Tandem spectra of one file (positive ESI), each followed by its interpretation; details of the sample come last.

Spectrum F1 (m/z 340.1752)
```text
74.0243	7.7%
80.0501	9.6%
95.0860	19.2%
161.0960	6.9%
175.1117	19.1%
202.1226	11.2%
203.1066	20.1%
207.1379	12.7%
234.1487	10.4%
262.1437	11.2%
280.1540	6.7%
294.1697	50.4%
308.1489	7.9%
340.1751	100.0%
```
Likely formula C17H25NO6 ([M+H]+, ion C17H26NO6+). Likely class: Carboxylic acids and derivatives. Retention time: 275 s.
Fragment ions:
- 340.1751 = precursor
- 308.1489 = C16H22NO5+ (loss of CH4O)
- 294.1697 = C16H24NO4+ (loss of CH2O2)
- 280.1540 = C15H22NO4+ (loss of C2H4O2)
- 262.1437 = C15H20NO3+ (loss of C2H6O3)
- 234.1487 = C14H20NO2+ (loss of C3H6O4)
- 207.1379 = C13H19O2+ (loss of C4H7NO4)
- 203.1066 = C13H15O2+ (loss of C4H11NO4)
- 202.1226 = C13H16NO+ (loss of C4H10O5)
- 175.1117 = C12H15O+ (loss of C5H11NO5)
- 161.0960 = C11H13O+ (loss of C6H13NO5)
- 95.0860 = C7H11+
- 80.0501 = C5H6N+
- 74.0243 = C2H4NO2+

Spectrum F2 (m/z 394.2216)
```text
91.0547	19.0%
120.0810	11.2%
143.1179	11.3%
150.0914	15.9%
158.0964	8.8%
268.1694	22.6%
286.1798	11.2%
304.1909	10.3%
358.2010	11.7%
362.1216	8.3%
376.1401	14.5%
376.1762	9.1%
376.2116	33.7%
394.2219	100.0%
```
Likely formula C21H31NO6 ([M+H]+, ion C21H32NO6+). Retention time: 275 s.
Fragment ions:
- 394.2219 = precursor
- 376.2116 = C21H30NO5+ (loss of H2O)
- 358.2010 = C21H28NO4+ (loss of 2 H2O)
- 304.1909 = C18H26NO3+ (loss of C3H6O3)
- 286.1798 = C18H24NO2+ (loss of C3H8O4)
- 268.1694 = C18H22NO+ (loss of C3H10O5)
- 158.0964 = C11H12N+
- 150.0914 = C9H12NO+
- 120.0810 = C8H10N+
- 91.0547 = C7H7+

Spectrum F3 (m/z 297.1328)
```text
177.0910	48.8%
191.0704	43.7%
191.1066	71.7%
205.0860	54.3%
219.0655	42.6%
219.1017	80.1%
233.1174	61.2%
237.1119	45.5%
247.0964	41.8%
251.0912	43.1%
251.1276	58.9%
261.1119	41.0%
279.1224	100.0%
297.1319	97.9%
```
Unassigned. Retention time: 277 s.

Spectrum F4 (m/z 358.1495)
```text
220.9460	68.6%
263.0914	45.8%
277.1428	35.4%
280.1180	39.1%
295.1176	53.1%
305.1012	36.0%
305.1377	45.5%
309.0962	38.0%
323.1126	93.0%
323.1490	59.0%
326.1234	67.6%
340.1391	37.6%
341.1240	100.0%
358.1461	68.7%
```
Composition C16H24NO8+; not identified further. Retention time: 278 s.
Fragment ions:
- 358.1461 = precursor
- 341.1240 = C16H21O8+ (loss of NH3)
- 340.1391 = C16H22NO7+ (loss of H2O)
- 326.1234 = C15H20NO7+ (loss of CH4O)
- 323.1126 = C16H19O7+ (loss of H2O + NH3)
- 295.1176 = C15H19O6+ (loss of CH5NO2)
- 280.1180 = C14H18NO5+ (loss of C2H6O3)
- 263.0914 = C14H15O5+ (loss of C2H9NO3)

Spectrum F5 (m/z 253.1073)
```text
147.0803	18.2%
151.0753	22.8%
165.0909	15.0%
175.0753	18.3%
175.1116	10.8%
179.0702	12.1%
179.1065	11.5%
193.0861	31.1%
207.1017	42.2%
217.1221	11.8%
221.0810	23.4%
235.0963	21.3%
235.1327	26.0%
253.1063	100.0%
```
Composition C13H17O5+; not identified further. Another ion of the same compound would help confirm this. Retention time: 279 s.
Fragment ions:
- 253.1063 = precursor
- 235.0963 = C13H15O4+ (loss of H2O)
- 221.0810 = C12H13O4+ (loss of CH4O)
- 207.1017 = C12H15O3+ (loss of CH2O2)
- 193.0861 = C11H13O3+ (loss of C2H4O2)
- 179.1065 = C11H15O2+ (loss of C2H2O3)
- 179.0702 = C10H11O3+ (loss of C3H6O2)
- 175.1116 = C12H15O+ (loss of CH2O4)
- 175.0753 = C11H11O2+ (loss of C2H6O3)
- 165.0909 = C10H13O2+ (loss of C3H4O3)
- 151.0753 = C9H11O2+ (loss of C4H6O3)
- 147.0803 = C10H11O+ (loss of C3H6O4)

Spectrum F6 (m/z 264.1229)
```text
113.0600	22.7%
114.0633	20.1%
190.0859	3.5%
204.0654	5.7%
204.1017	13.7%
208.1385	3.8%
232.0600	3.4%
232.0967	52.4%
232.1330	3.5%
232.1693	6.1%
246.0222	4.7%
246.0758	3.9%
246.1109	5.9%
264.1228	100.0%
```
Composition C14H18NO4+; not identified further. Retention time: 280 s.
Fragment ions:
- 264.1228 = precursor
- 232.0967 = C13H14NO3+ (loss of CH4O)
- 204.1017 = C12H14NO2+ (loss of C2H4O2)
- 204.0654 = C11H10NO3+ (loss of C3H8O)
- 190.0859 = C11H12NO2+ (loss of C3H6O2)
- 113.0600 = C6H9O2+ (loss of C8H9NO2)

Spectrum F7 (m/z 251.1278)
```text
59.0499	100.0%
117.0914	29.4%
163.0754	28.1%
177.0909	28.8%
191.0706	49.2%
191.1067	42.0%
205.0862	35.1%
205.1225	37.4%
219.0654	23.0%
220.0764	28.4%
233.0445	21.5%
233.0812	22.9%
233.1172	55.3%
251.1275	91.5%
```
Composition C14H19O4+; not identified further. Retention time: 281 s.
Fragment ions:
- 251.1275 = precursor
- 233.1172 = C14H17O3+ (loss of H2O)
- 205.1225 = C13H17O2+ (loss of CH2O2)
- 205.0862 = C12H13O3+ (loss of C2H6O)
- 191.1067 = C12H15O2+ (loss of C2H4O2)
- 191.0706 = C11H11O3+ (loss of C3H8O)
- 177.0909 = C11H13O2+ (loss of C3H6O2)
- 163.0754 = C10H11O2+ (loss of C4H8O2)
- 117.0914 = C6H13O2+ (loss of C8H6O2)
- 59.0499 = C3H7O+ (loss of C11H12O3)

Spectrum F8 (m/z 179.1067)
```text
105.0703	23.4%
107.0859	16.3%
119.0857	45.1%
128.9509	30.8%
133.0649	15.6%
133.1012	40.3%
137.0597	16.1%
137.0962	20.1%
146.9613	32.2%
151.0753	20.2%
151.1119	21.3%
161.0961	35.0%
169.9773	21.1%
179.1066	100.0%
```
Composition C11H15O2+; not identified further. Retention time: 282 s.
Fragment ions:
- 179.1066 = precursor
- 161.0961 = C11H13O+ (loss of H2O)
- 151.1119 = C10H15O+ (loss of CO)
- 151.0753 = C9H11O2+ (loss of C2H4)
- 137.0962 = C9H13O+ (loss of C2H2O)
- 137.0597 = C8H9O2+ (loss of C3H6)
- 133.1012 = C10H13+ (loss of CH2O2)
- 133.0649 = C9H9O+ (loss of C2H6O)
- 119.0857 = C9H11+ (loss of C2H4O2)
- 107.0859 = C8H11+ (loss of C3H4O2)
- 105.0703 = C8H9+ (loss of C3H6O2)

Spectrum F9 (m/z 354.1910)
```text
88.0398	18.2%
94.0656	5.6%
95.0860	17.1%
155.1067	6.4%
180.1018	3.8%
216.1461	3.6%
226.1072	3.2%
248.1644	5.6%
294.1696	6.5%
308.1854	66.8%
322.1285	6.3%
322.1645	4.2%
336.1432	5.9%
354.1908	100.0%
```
Likely formula C18H27NO6 ([M+H]+, ion C18H28NO6+). Likely class: Carboxylic acids and derivatives. Retention time: 283 s.
Fragment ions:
- 354.1908 = precursor
- 322.1645 = C17H24NO5+ (loss of CH4O)
- 308.1854 = C17H26NO4+ (loss of CH2O2)
- 294.1696 = C16H24NO4+ (loss of C2H4O2)
- 248.1644 = C15H22NO2+ (loss of C3H6O4)
- 226.1072 = C11H16NO4+ (loss of C7H12O2)
- 180.1018 = C10H14NO2+ (loss of C8H14O4)
- 155.1067 = C9H15O2+ (loss of C9H13NO4)
- 95.0860 = C7H11+
- 94.0656 = C6H8N+
- 88.0398 = C3H6NO2+

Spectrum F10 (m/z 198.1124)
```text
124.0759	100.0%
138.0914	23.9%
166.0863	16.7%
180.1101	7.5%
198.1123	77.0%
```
Likely formula C10H15NO3 ([M+H]+, ion C10H16NO3+). Retention time: 284 s.
Fragment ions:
- 198.1123 = precursor
- 166.0863 = C9H12NO2+ (loss of CH4O)
- 138.0914 = C8H12NO+ (loss of C2H4O2)
- 124.0759 = C7H10NO+ (loss of C3H6O2)

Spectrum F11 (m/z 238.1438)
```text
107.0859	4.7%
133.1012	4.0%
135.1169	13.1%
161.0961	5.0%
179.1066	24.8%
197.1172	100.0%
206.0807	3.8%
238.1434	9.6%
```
Composition C13H20NO3+; not identified further. Retention time: 285 s.
Fragment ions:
- 238.1434 = precursor
- 197.1172 = C11H17O3+ (loss of C2H3N)
- 179.1066 = C11H15O2+ (loss of C2H5NO)
- 161.0961 = C11H13O+ (loss of C2H7NO2)
- 135.1169 = C10H15+ (loss of C3H5NO3)
- 133.1012 = C10H13+ (loss of C3H7NO3)
- 107.0859 = C8H11+ (loss of C5H9NO3)

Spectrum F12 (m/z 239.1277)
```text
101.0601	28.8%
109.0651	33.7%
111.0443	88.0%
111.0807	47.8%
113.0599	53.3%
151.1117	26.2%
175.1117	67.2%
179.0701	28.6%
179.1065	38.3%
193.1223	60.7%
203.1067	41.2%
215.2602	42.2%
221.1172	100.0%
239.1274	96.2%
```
Composition C13H19O4+; not identified further. Retention time: 287 s.
Fragment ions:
- 239.1274 = precursor
- 221.1172 = C13H17O3+ (loss of H2O)
- 203.1067 = C13H15O2+ (loss of 2 H2O)
- 193.1223 = C12H17O2+ (loss of CH2O2)
- 179.1065 = C11H15O2+ (loss of C2H4O2)
- 179.0701 = C10H11O3+ (loss of C3H8O)
- 175.1117 = C12H15O+ (loss of CH2O2 + H2O)
- 151.1117 = C10H15O+ (loss of C3H4O3)
- 113.0599 = C6H9O2+ (loss of C7H10O2)
- 111.0807 = C7H11O+ (loss of C6H8O3)
- 111.0443 = C6H7O2+ (loss of C7H12O2)
- 109.0651 = C7H9O+ (loss of C6H10O3)
- 101.0601 = C5H9O2+ (loss of C8H10O2)

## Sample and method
Source given for the study: environmental samples
This injection: extract: PPL solid-phase extraction; method: laboratory 8; material: algae extract 5% in marine DOM
Data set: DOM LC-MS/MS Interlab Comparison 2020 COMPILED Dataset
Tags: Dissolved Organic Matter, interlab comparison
